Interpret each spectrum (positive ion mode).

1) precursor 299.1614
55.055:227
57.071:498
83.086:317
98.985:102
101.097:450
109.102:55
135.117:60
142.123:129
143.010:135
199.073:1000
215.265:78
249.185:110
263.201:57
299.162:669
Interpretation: Composition C12H28O6P+; not identified further. Likely class: Organic phosphoric acids and derivatives. Estimated probability 1.00. Retention time: 10.1 min.
Peak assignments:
299.162 C12H28O6P+ precursor
199.073 C6H16O5P+
143.010 C2H8O5P+
135.117 C10H15+
109.102 C8H13+
101.097 C6H13O+
98.985 H4O4P+
83.086 C6H11+
57.071 C4H9+
55.055 C4H7+

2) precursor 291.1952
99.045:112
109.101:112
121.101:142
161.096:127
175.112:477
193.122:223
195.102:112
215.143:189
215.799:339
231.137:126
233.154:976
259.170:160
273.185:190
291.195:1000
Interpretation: Composition C18H27O3+; not identified further. Estimated probability 0.99. Retention time: 10.0 min.
Peak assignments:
291.195 C18H27O3+ precursor
273.185 C18H25O2+
259.170 C17H23O2+
233.154 C15H21O2+
215.143 C15H19O+
195.102 C11H15O3+
193.122 C12H17O2+
175.112 C12H15O+
161.096 C11H13O+
121.101 C9H13+
109.101 C8H13+
99.045 C5H7O2+

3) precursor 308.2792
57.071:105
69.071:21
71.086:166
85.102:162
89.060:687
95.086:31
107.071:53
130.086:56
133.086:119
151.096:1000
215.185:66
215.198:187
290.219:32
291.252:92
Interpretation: Likely formula C16H34O4 ([M+NH4]+, ion C16H38NO4+). Estimated probability 0.94. Retention time: 10.0 min.
Possible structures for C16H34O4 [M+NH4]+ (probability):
2-[2-(2-decoxyethoxy)ethoxy]ethanol, CCCCCCCCCCOCCOCCOCCO, p=0.49
2-[2-[2-(8-methylnonoxy)ethoxy]ethoxy]ethanol, CC(C)CCCCCCCOCCOCCOCCO, p=0.14
2-[2-[2-(3-methylnonoxy)ethoxy]ethoxy]ethanol, CCCCCCC(C)CCOCCOCCOCCO, p=0.06
2-[2-[2-(7-methylnonoxy)ethoxy]ethoxy]ethanol, CCC(C)CCCCCCOCCOCCOCCO, p=0.04
other, p=0.27
Peak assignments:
151.096 C6H15O4+
107.071 C4H11O3+
85.102 C6H13+
71.086 C5H11+
57.071 C4H9+

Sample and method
Species named by the depositors: Synechococcus and Environmental
MS platform: Q-Exactive HF
Preparation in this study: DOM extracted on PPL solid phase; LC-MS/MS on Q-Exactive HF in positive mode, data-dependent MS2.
Method: Q-Exactive HF, positive mode, MS2
Study: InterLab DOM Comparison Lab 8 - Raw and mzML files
Tags: InterLab DOM Samples
Accession: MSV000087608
